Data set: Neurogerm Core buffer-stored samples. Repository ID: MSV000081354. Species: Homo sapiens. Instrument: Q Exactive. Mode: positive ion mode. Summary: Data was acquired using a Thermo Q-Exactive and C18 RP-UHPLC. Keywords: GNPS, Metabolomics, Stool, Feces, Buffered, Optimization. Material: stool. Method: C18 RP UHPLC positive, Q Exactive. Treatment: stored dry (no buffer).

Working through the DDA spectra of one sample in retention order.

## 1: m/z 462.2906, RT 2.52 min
very strong, > 50 %: 89.0597 [C4H9O2+]; 133.0858 [C6H13O3+]
strong, 15–50 %: 101.0597 [C5H9O2+]; 177.1120 [C8H17O4+]; 445.2642 [C19H41O11+ loss of NH3]
medium, 4–15 %: 57.0339 [C3H5O+]; 86.0965; 87.0441 [C4H7O2+]; 145.0858 [C7H13O3+]; 195.1226 [C8H19O5+]; 239.1491 [C10H23O6+]
weak, ≤ 4 %: 70.0654; 107.0702; 189.1119
Best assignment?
Ion formula C19H44NO11+; adduct and structure open.

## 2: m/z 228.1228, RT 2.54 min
very strong, > 50 %: 124.0757 [C7H10NO+]; 192.1018 [C11H14NO2+ loss of 2 H2O]; 210.1123 [C11H16NO3+ loss of H2O]
strong, 15–50 %: 164.1070 [C10H14NO+ loss of CH2O2 + H2O]; 199.0865
medium, 4–15 %: 67.0546 [C5H7+]; 70.0654 [C4H8N+]; 86.0964 [C5H12N+]; 95.0855 [C7H11+]; 105.0698 [C8H9+]; 165.0912 [C10H13O2+ loss of CH5NO2]; 182.1175 [C10H16NO2+ loss of CH2O2]; 200.0898; 228.1204 [C11H18NO4+ precursor]
Best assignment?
Likely formula C11H17NO4 ([M+H]+, ion C11H18NO4+).

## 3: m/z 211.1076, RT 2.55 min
very strong, > 50 %: 124.0757 [C7H10NO+ loss of C3H5NO2]; 211.1077 [C10H15N2O3+ precursor]
strong, 15–50 %: 70.0654 [C4H8N+]; 122.0964 [C8H12N+ loss of C2H3NO3]; 164.1069; 165.1022 [C9H13N2O+ loss of CH2O2]; 167.1179 [C9H15N2O+ loss of CO2]; 168.1019 [C9H14NO2+ loss of HNCO]; 192.1021
medium, 4–15 %: 95.0854 [C7H11+]; 125.0786; 137.1070 [C8H13N2+ loss of C2H2O3]; 151.0867 [C8H11N2O+ loss of C2H4O2]; 165.0905
What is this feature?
Ion formula C10H15N2O3+; adduct and structure open.

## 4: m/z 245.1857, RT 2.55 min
very strong, > 50 %: 86.0965 [C5H12N+]
strong, 15–50 %: 132.1019 [C6H14NO2+]
medium, 4–15 %: 69.0702 [C5H9+]; 72.0810 [C4H10N+]; 245.1864 [C12H25N2O3+ precursor]
weak, ≤ 4 %: 70.0654 [C4H8N+]; 84.0809 [C5H10N+]; 87.0998; 142.0321; 174.0549; 185.1646 [C10H21N2O+ loss of C2H4O2]; 200.0729; 228.1007
Identity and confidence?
Level 2: H-Leu-Ile-OH | C12H24N2O3 | [M+H]+ | C(NC(=O)C(N)CC(C)C)(C(=O)O)C(C)CC Regioisomers cannot be ruled out by MS2.

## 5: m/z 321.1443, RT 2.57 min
very strong, > 50 %: 136.0757 [C8H10NO+]; 150.0550 [C8H8NO2+]
strong, 15–50 %: 122.0600 [C7H8NO+]
medium, 4–15 %: 70.0654 [C4H8N+]; 84.0808 [C5H10N+]; 86.0965 [C5H12N+]; 116.0705 [C5H10NO2+]; 168.0655 [C8H10NO3+]; 178.0861 [C10H12NO2+]; 243.1132 [C14H15N2O2+ loss of C2H6O3]
weak, ≤ 4 %: 124.0754; 137.0794; 138.0915; 321.1432 [C16H21N2O5+ precursor]
Identity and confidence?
Best ion formula, uncertain: C16H21N2O5+.
Possible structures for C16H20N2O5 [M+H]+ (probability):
- CC1=C(O)C(=CO)C(CO)=CN1Cc1cnc(C)c(O)c1CO, p=7%
- Cc1ncc(Cc2nc(C)c(O)c(CO)c2CO)c(CO)c1O, p=4%
- Cc1ncc(CO)c(Cc2nc(C)c(O)c(CO)c2CO)c1O, p=4%
- CC1=C(O)C(=CO)C(CO)=CN1Cc1c(CO)cnc(C)c1O, p=3%
- none of these, p=82%

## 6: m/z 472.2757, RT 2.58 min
very strong, > 50 %: 89.0597 [C4H9O2+]; 133.0859 [C6H13O3+]
strong, 15–50 %: 69.0338 [C4H5O+]; 87.0441 [C4H7O2+]; 99.0440 [C5H7O2+]; 111.0440 [C6H7O2+]; 155.0702 [C8H11O3+]; 455.2489 [C20H39O11+ loss of NH3]
medium, 4–15 %: 83.0492 [C5H7O+]; 86.0965; 125.0597 [C7H9O2+]; 131.0703 [C6H11O3+]; 177.1122 [C8H17O4+]; 261.1328
What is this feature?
Likely formula C20H38O11 ([M+NH4]+, ion C20H42NO11+).
Possible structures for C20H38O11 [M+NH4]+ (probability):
- OCCOCCOCCOCCOC1COC2C(OCCOCCOCCO)COC12 (in silico), p=12%
- OCCOCCOCCOCCOC=COC=COCCOCCOCCOCCO (in silico), p=3%
- none of these, p=85%

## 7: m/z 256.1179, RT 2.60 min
very strong, > 50 %: 150.0914 [C9H12NO+]; 214.1073 [C10H16NO4+ loss of C2H2O]; 256.1176 [C12H18NO5+ precursor]
strong, 15–50 %: 86.0966 [C5H12N+]; 168.1017 [C9H14NO2+ loss of C3H4O3]; 186.1239; 210.1130 [C11H16NO3+ loss of CH2O2]; 238.1565
medium, 4–15 %: 70.0655 [C4H8N+]; 72.0810 [C4H10N+]; 84.0809 [C5H10N+]; 98.0602 [C5H8NO+]; 138.0913 [C8H12NO+]; 142.0498 [C6H8NO3+]
Identity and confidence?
Likely formula C12H17NO5 ([M+H]+, ion C12H18NO5+).

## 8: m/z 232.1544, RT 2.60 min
very strong, > 50 %: 72.0810 [C4H10N+]; 214.1443 [C11H20NO3+ loss of H2O]
strong, 15–50 %: 62.0604 [C2H8NO+]; 86.0964 [C5H12N+]; 196.1331 [C11H18NO2+ loss of 2 H2O]
medium, 4–15 %: 55.0547 [C4H7+]; 70.0654 [C4H8N+]; 73.0843; 97.1012 [C7H13+]; 132.1018 [C6H14NO2+]; 215.1472
weak, ≤ 4 %: 87.0996; 124.1119; 125.0960
Best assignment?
Ion formula C11H22NO4+; adduct and structure open.

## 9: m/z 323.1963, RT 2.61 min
very strong, > 50 %: 323.1961 [C17H27N2O4+ precursor]
strong, 15–50 %: 70.0654 [C4H8N+]; 84.0809 [C5H10N+]; 86.0965 [C5H12N+]; 130.0863 [C6H12NO2+]; 219.1129 [C12H15N2O2+]; 291.1335
medium, 4–15 %: 72.0810 [C4H10N+]; 96.0444 [C5H6NO+]; 116.0705 [C5H10NO2+]; 120.0807 [C8H10N+]; 124.0758 [C7H10NO+]; 154.0859 [C8H12NO2+]; 166.0861 [C9H12NO2+]
Which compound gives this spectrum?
Formula C17H26N2O4 ([M+H]+), rings plus double bonds: 6. No structure assigned.

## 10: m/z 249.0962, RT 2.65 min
very strong, > 50 %: 139.0025; 157.0494 [C7H9O4+ loss of C3H8O3]
strong, 15–50 %: 133.0494 [C5H9O4+]; 157.0132; 185.0443 [C8H9O5+ loss of C2H8O2]
medium, 4–15 %: 105.0182 [C3H5O4+]; 111.0075 [C5H3O3+]; 115.0388 [C5H7O3+]; 129.0181 [C5H5O4+]
weak, ≤ 4 %: 68.9973; 140.0058; 158.0528; 203.0547; 203.0911
Identity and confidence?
Likely formula C10H16O7 ([M+H]+, ion C10H17O7+).
Possible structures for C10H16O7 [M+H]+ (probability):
- 5-ethoxy-3-ethoxycarbonyl-3-hydroxy-5-oxopentanoic acid, CCOC(=O)CC(O)(CC(=O)O)C(=O)OCC, p=30%
- CCOC(=O)CC(O)(CC(=O)OCC)C(=O)O, p=29%
- 2-ethoxy-2-(2-ethoxy-2-oxoethyl)butanedioic acid, CCOC(=O)CC(CC(=O)O)(OCC)C(=O)O, p=5%
- none of these, p=36%

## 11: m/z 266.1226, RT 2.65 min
very strong, > 50 %: 157.0495 [C7H9O4+]
strong, 15–50 %: 139.0025; 157.0133; 185.0443 [C8H9O5+ loss of C2H11NO2]
medium, 4–15 %: 105.0182 [C3H5O4+]; 129.0181 [C5H5O4+]; 133.0494 [C5H9O4+]; 158.0529; 175.0599 [C7H11O5+ loss of C3H9NO2]; 203.0548 [C8H11O6+ loss of C2H9NO]; 203.0910 [C9H15O5+ loss of CH5NO2]
weak, ≤ 4 %: 111.0075; 115.0389; 249.0964
What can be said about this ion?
Likely formula C10H16O7 ([M+NH4]+, ion C10H20NO7+).
Possible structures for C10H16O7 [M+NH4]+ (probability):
- CCOC(=O)CC(O)(CC(=O)OCC)C(=O)O, p=24%
- 5-ethoxy-3-ethoxycarbonyl-3-hydroxy-5-oxopentanoic acid, CCOC(=O)CC(O)(CC(=O)O)C(=O)OCC, p=18%
- 2-ethoxy-3-(2-ethoxy-2-oxoethyl)butanedioic acid, CCOC(=O)CC(C(=O)O)C(OCC)C(=O)O, p=4%
- 2-ethoxy-2-(2-ethoxy-2-oxoethyl)butanedioic acid, CCOC(=O)CC(CC(=O)O)(OCC)C(=O)O, p=3%
- none of these, p=51%

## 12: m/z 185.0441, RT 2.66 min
very strong, > 50 %: 139.0025
strong, 15–50 %: 111.0077 [C5H3O3+ loss of C3H6O2]; 157.0131 [C6H5O5+ loss of C2H4]
medium, 4–15 %: 68.9974 [C3HO2+]
weak, ≤ 4 %: 112.0109; 120.0074; 129.0182; 134.0048; 134.0226; 140.0058; 143.0107
Annotation?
Ion formula C8H9O5+; adduct and structure open. Possibly an in-source product of 10.

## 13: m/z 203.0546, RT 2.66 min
very strong, > 50 %: 139.0025
strong, 15–50 %: 105.0182 [C3H5O4+ loss of C5H6O2]; 111.0076 [C5H3O3+ loss of C3H8O3]; 129.0181 [C5H5O4+ loss of C3H6O2]; 133.0494 [C5H9O4+ loss of C3H2O2]; 157.0131 [C6H5O5+ loss of C2H6O]; 157.0494 [C7H9O4+ loss of CH2O2]
medium, 4–15 %: 68.9973 [C3HO2+]; 125.0835; 185.0443 [C8H9O5+ loss of H2O]
weak, ≤ 4 %: 115.0388; 126.0918; 140.0058; 140.0987
What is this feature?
Likely formula C8H10O6 ([M+H]+, ion C8H11O6+).
Possible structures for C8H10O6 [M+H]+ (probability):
- Ethyl aconitate, CCOC(=O)C=C(CC(=O)O)C(=O)O, p=24%
- 3-ethoxycarbonylpent-2-enedioic acid, CCOC(=O)C(=CC(=O)O)CC(=O)O, p=5%
- CCOC(=O)CC(=O)CC(=O)C(=O)O (in silico), p=5%
- 2-(3-ethoxy-3-oxopropylidene)propanedioic acid, CCOC(=O)CC=C(C(=O)O)C(=O)O, p=3%
- none of these, p=63%

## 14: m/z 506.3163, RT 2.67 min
very strong, > 50 %: 89.0597 [C4H9O2+]; 133.0858 [C6H13O3+]
strong, 15–50 %: 177.1122 [C8H17O4+]
medium, 4–15 %: 57.0339; 87.0441 [C4H7O2+]; 101.0597; 145.0858; 239.1490; 489.2900 [C21H45O12+ loss of NH3]
weak, ≤ 4 %: 86.0964; 107.0702; 131.0704 [C6H11O3+]; 189.1117; 195.1228
What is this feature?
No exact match. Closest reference: undecaethylene glycol, OCCOCCOCCOCCOCCOCCOCCOCCOCCOCCOCCO ([M+NH4]+ 520.3328), shifted by -14.0157 (-CH2). Formula C21H44O12, [M+NH4]+. Suggests one CH2 fewer (demethylated form or lower homolog). The formula is firmer than the structure.

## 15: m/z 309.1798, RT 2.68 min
very strong, > 50 %: 96.0443 [C5H6NO+]; 309.1802 [C16H25N2O4+ precursor]
strong, 15–50 %: 86.0965 [C5H12N+]; 130.0862 [C6H12NO2+]
medium, 4–15 %: 57.0703 [C4H9+]; 74.0239 [C2H4NO2+]; 83.0492 [C5H7O+]; 84.0808 [C5H10N+]; 112.0755 [C6H10NO+]; 132.1018 [C6H14NO2+]; 196.0967 [C10H14NO3+]
weak, ≤ 4 %: 55.0547 [C4H7+]; 70.0654 [C4H8N+]; 263.1748 [C15H23N2O2+ loss of CH2O2]
What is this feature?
Best ion formula, uncertain: C16H25N2O4+.

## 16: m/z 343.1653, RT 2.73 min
very strong, > 50 %: 86.0965 [C5H12N+]; 96.0443 [C5H6NO+]; 343.1653 [C19H23N2O4+ precursor]
strong, 15–50 %: 70.0654 [C4H8N+]; 120.0807 [C8H10N+]; 146.0600 [C9H8NO+]; 166.0862 [C9H12NO2+]; 185.1648; 199.1803
medium, 4–15 %: 72.0810 [C4H10N+]; 84.0808 [C5H10N+]; 180.1018 [C10H14NO2+]; 227.1753; 265.0853 [C17H13O3+ loss of C2H10N2O]
What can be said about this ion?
Formula C19H22N2O4 ([M+H]+), rings plus double bonds: 10. No structure assigned.

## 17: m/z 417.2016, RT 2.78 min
very strong, > 50 %: 236.1280 [C13H18NO3+]; 253.1543 [C13H21N2O3+]
strong, 15–50 %: 72.0810 [C4H10N+]; 123.0439 [C7H7O2+]; 165.0546 [C9H9O3+]; 417.2020 [C22H29N2O6+ precursor]
medium, 4–15 %: 235.1439 [C13H19N2O2+]; 237.1312; 254.1577
weak, ≤ 4 %: 70.0653; 84.0808; 86.0965; 89.1073; 399.1920
Best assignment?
Likely formula C22H28N2O6 ([M+H]+, ion C22H29N2O6+). Class: Phenols.
Possible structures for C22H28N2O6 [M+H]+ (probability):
- O=C(CCc1ccc(O)c(O)c1)NCCCCNC(=O)CCc1ccc(O)c(O)c1 (in silico), p=20%
- O=C(CCc1ccc(O)cc1O)NCCCCNC(=O)CCc1ccc(O)cc1O, p=4%
- none of these, p=76%

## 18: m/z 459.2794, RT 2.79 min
very strong, > 50 %: 72.0810 [C4H10N+]; 86.0965 [C5H12N+]; 89.0597 [C4H9O2+]; 133.0859 [C6H13O3+]
strong, 15–50 %: 70.0654 [C4H8N+]; 84.0809 [C5H10N+]; 215.1394 [C10H19N2O3+]
medium, 4–15 %: 116.0707 [C5H10NO2+]; 120.0807 [C8H10N+]; 129.1022 [C6H13N2O+]; 132.1017 [C6H14NO2+]; 201.1231 [C9H17N2O3+]; 229.1189 [C10H17N2O4+]; 231.1707 [C11H23N2O3+]
What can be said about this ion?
Likely formula C21H38N4O7 ([M+H]+, ion C21H39N4O7+).

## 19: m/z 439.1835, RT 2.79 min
very strong, > 50 %: 439.1839 [C22H28N2NaO6+ precursor]
medium, 4–15 %: 70.0655 [C4H8N+]; 72.0810 [C4H10N+]; 84.0808 [C5H10N+]; 86.0965 [C5H12N+]; 109.0283 [C6H5O2+]; 120.0809 [C8H10N+]
weak, ≤ 4 %: 81.0335 [C5H5O+]; 116.0705 [C5H10NO2+]; 124.0759 [C7H10NO+]; 127.0388 [C6H7O3+]; 129.1020 [C6H13N2O+]; 130.0652 [C9H8N+]; 159.0918 [C10H11N2+]
Best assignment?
Likely formula C22H28N2O6 ([M+Na]+, ion C22H28N2NaO6+). Class: Phenols. This ion alone may not settle the call.

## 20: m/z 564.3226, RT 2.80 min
very strong, > 50 %: 89.0597 [C4H9O2+]; 133.0859 [C6H13O3+]
strong, 15–50 %: 87.0441 [C4H7O2+]; 103.0389 [C4H7O3+]; 177.1123 [C8H17O4+]
medium, 4–15 %: 70.0654; 72.0811; 84.0808; 86.0964; 99.0439 [C5H7O2+]; 101.0597 [C5H9O2+]; 131.0704 [C6H11O3+]; 145.0859 [C7H13O3+]; 147.0654 [C6H11O4+]
Which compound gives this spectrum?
Likely formula C23H46O14 ([M+NH4]+, ion C23H50NO14+).

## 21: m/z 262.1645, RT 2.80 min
very strong, > 50 %: 121.1011 [C9H13+]; 227.1277 [C12H19O4+ loss of H2O + NH3]
strong, 15–50 %: 163.1117 [C11H15O+ loss of CH9NO4]; 181.1222 [C11H17O2+ loss of CH7NO3]; 191.1066 [C12H15O2+ loss of H9NO3]; 209.1171 [C12H17O3+ loss of 2 H2O + NH3]
medium, 4–15 %: 119.0855 [C9H11+]; 122.1045; 228.1308
weak, ≤ 4 %: 70.0655; 86.0964; 149.0960; 216.1030; 244.0945
Identity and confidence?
Likely formula C12H20O5 ([M+NH4]+, ion C12H24NO5+).

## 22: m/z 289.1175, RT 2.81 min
very strong, > 50 %: 289.1179 [C15H17N2O4+ precursor]
strong, 15–50 %: 229.0970 [C13H13N2O2+ loss of C2H4O2]; 230.1046 [C13H14N2O2+•]; 271.1074 [C15H15N2O3+ loss of H2O]
medium, 4–15 %: 84.0808 [C5H10N+]; 101.0596 [C5H9O2+]; 243.1124 [C14H15N2O2+ loss of CH2O2]
weak, ≤ 4 %: 86.0964 [C5H12N+]; 93.0697 [C7H9+]; 153.0910 [C9H13O2+]; 231.1076; 243.1487; 245.1284 [C14H17N2O2+ loss of CO2]; 272.1125
Identity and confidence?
Best formula C15H16N2O4 as [M+H]+; not identified further.

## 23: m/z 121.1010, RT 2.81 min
very strong, > 50 %: 76.0217; 79.0544 [C6H7+ loss of C3H6]; 93.0698 [C7H9+ loss of C2H4]; 121.1010 [C9H13+ precursor]
strong, 15–50 %: 58.9955; 67.0545 [C5H7+ loss of C4H6]; 86.9900
medium, 4–15 %: 91.0541 [C7H7+ loss of C2H6]; 95.0490; 97.0076; 102.0912; 103.0542; 105.0002; 105.0699 [C8H9+ loss of CH4]
Which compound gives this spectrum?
Ion formula C9H13+; adduct and structure open.
Possible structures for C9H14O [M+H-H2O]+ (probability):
- cyclonona-2,6-dien-1-ol, OC1C=CCCC=CCC1, p=8%
- nona-1,5,7-trien-4-ol, C=CCC(O)C=CC=CC, p=5%
- nona-3,5,7-trien-2-ol, CC=CC=CC=CC(C)O, p=4%
- 2-methylocta-3,5,7-trien-2-ol, C=CC=CC=CC(C)(C)O, p=3%
- none of these, p=80%

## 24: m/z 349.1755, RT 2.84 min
very strong, > 50 %: 275.1385 [C15H19N2O3+ loss of C3H6O2]; 317.1491 [C17H21N2O4+ loss of CH4O]; 349.1757 [C18H25N2O5+ precursor]
strong, 15–50 %: 257.1281 [C15H17N2O2+ loss of C3H8O3]; 276.1190
medium, 4–15 %: 86.0964 [C5H12N+]; 229.1336 [C14H17N2O+]; 230.1174 [C14H16NO2+]; 289.1540 [C16H21N2O3+ loss of C2H4O2]; 318.1523; 331.1645 [C18H23N2O4+ loss of H2O]
weak, ≤ 4 %: 70.0654; 84.0808; 258.1080
Best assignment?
Ion formula C18H25N2O5+; adduct and structure open.

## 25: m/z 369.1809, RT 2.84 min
very strong, > 50 %: 164.0706 [C9H10NO2+]; 182.0811 [C9H12NO3+]
strong, 15–50 %: 70.0654 [C4H8N+]; 107.0491 [C7H7O+]; 124.0757 [C7H10NO+]; 183.0845; 263.1386 [C14H19N2O3+]
medium, 4–15 %: 84.0808 [C5H10N+]; 86.0964 [C5H12N+]; 136.0756 [C8H10NO+]; 165.0742; 166.0863 [C9H12NO2+]; 188.0704 [C11H10NO2+]; 369.1857
Best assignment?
Likely formula C21H24N2O4 ([M+H]+, ion C21H25N2O4+).
Possible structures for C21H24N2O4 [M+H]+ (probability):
- O=C(O)C(Cc1ccccc1)NC(=O)C1CCCN1Cc1ccccc1O (in silico), p=20%
- none of these, p=80%

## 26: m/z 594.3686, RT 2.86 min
very strong, > 50 %: 89.0597 [C4H9O2+]; 133.0858 [C6H13O3+]
strong, 15–50 %: 177.1120 [C8H17O4+]
medium, 4–15 %: 87.0441 [C4H7O2+]; 101.0597 [C5H9O2+]; 145.0858 [C7H13O3+]
weak, ≤ 4 %: 57.0339; 99.0440; 131.0702; 189.1120; 195.1227; 221.1384; 239.1490; 577.3434
What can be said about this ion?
Likely formula C25H52O14 ([M+NH4]+, ion C25H56NO14+).
Possible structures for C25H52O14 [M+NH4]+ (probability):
- OCCOCCOCCOCCOCCOCCOCC(O)COCCOCCOCCOCCOCCO (in silico), p=7%
- OCCOCCOCCOCCOCCOCCOCCOCCOCCOCCOCCOCC(O)CO (in silico), p=5%
- COC(O)COCCOCCOCCOCCOCCOCCOCCOCCOCCOCCOCCO, p=4%
- OCCOCCOCCOCCOCCOCCOCCOCC(O)COCCOCCOCCOCCO (in silico), p=3%
- none of these, p=81%

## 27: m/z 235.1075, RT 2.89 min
very strong, > 50 %: 217.0972 [C12H13N2O2+ loss of H2O]; 235.1076 [C12H15N2O3+ precursor]
strong, 15–50 %: 191.0814 [C10H11N2O2+ loss of C2H4O]
medium, 4–15 %: 147.0917 [C9H11N2+ loss of C3H4O3]; 189.1022 [C11H13N2O+ loss of CH2O2]; 218.1004
weak, ≤ 4 %: 145.0759; 146.0965; 161.1071; 173.0709; 192.0848; 202.0728; 207.1125
Best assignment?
Ion formula C12H15N2O3+; adduct and structure open.

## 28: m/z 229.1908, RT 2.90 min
very strong, > 50 %: 145.1335 [C7H17N2O+ loss of C5H8O]
strong, 15–50 %: 86.0964 [C5H12N+]; 128.1069 [C7H14NO+]; 229.1908 [C12H25N2O2+ precursor]
medium, 4–15 %: 124.0757 [C7H10NO+]; 170.1539 [C10H20NO+ loss of C2H5NO]; 187.1804 [C10H23N2O+ loss of C2H2O]; 210.1125
weak, ≤ 4 %: 70.0654 [C4H8N+]; 72.0446 [C3H6NO+]; 85.0648 [C5H9O+]; 125.0788; 164.1068; 192.1016
What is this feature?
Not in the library, but it fragments like a known compound (CCC(=O)NCCCCCNC(C)=O) offset by +28.0313 = +C2H4. So [M+H]+ of C12H24N2O2. The formula is firmer than the structure.

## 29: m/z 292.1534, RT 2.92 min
very strong, > 50 %: 102.0913 [C5H12NO+]; 123.0439 [C7H7O2+]; 292.1539 [C16H22NO4+ precursor]
strong, 15–50 %: 84.0808 [C5H10N+]; 191.0702 [C11H11O3+]; 246.1122 [C14H16NO3+ loss of C2H6O]
medium, 4–15 %: 80.0496 [C5H6N+]; 86.0965 [C5H12N+]; 107.0491 [C7H7O+]; 124.0758 [C7H10NO+]; 149.0595 [C9H9O2+]; 166.0862 [C9H12NO2+]; 180.0629; 274.1429 [C16H20NO3+ loss of H2O]
Which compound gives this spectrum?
Ion formula C16H22NO4+; adduct and structure open.

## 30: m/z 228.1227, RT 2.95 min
very strong, > 50 %: 124.0756 [C7H10NO+]; 210.1124 [C11H16NO3+ loss of H2O]
strong, 15–50 %: 164.1069 [C10H14NO+ loss of CH2O2 + H2O]; 192.1017 [C11H14NO2+ loss of 2 H2O]
medium, 4–15 %: 67.0545 [C5H7+]; 70.0653 [C4H8N+]; 95.0856 [C7H11+]; 121.1012 [C9H13+]; 123.0806 [C8H11O+]; 165.0908 [C10H13O2+ loss of CH5NO2]; 228.1207 [C11H18NO4+ precursor]
weak, ≤ 4 %: 86.0964; 93.0698; 116.0706
Annotation?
Ion formula C11H18NO4+; adduct and structure open.

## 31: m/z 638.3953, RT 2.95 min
very strong, > 50 %: 89.0597 [C4H9O2+]; 133.0859 [C6H13O3+]
strong, 15–50 %: 177.1121 [C8H17O4+]
medium, 4–15 %: 87.0441 [C4H7O2+]; 101.0597 [C5H9O2+]; 145.0859 [C7H13O3+]
weak, ≤ 4 %: 57.0340; 99.0440; 131.0703; 134.0892; 189.1121; 215.1277; 221.1386; 239.1491
What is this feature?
Likely formula C27H56O15 ([M+NH4]+, ion C27H60NO15+).
Possible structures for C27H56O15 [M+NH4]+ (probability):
- OCCOCCOCCOCCOCCOCCOCCOCCOCCOCCOCCOCOCCOCCO, p=11%
- OCCOCCOCCOCCOCCOCCOCC(O)COCCOCCOCCOCCOCCOCCO (in silico), p=10%
- none of these, p=79%

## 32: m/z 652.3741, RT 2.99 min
very strong, > 50 %: 89.0597 [C4H9O2+]; 133.0859 [C6H13O3+]
strong, 15–50 %: 87.0440 [C4H7O2+]; 103.0389 [C4H7O3+]; 177.1122 [C8H17O4+]
medium, 4–15 %: 70.0654; 72.0809; 84.0807; 86.0965; 99.0440 [C5H7O2+]; 101.0596 [C5H9O2+]; 116.0705; 120.0807; 145.0857 [C7H13O3+]
Annotation?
Likely formula C27H54O16 ([M+NH4]+, ion C27H58NO16+).

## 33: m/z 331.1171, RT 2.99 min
very strong, > 50 %: 149.0597 [C9H9O2+]
strong, 15–50 %: 123.0440 [C7H7O2+]
medium, 4–15 %: 150.0632; 161.0596 [C10H9O2+]; 165.0546 [C9H9O3+]; 295.0956 [C18H15O4+ loss of 2 H2O]; 313.1060 [C18H17O5+ loss of H2O]
weak, ≤ 4 %: 81.0700; 84.0808; 86.0965; 121.0648; 277.0850; 280.0728; 331.1184 [C18H19O6+ precursor]
Which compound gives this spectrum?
Likely formula C18H18O6 ([M+H]+, ion C18H19O6+).
Possible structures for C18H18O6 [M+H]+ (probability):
- 3,4-bis[(3,4-dihydroxyphenyl)methyl]oxolan-2-one, O=C1OCC(Cc2ccc(O)c(O)c2)C1Cc1ccc(O)c(O)c1, p=13%
- O=C1OCC(Cc2cc(O)cc(O)c2)C1Cc1cc(O)cc(O)c1 (in silico), p=6%
- none of these, p=81%
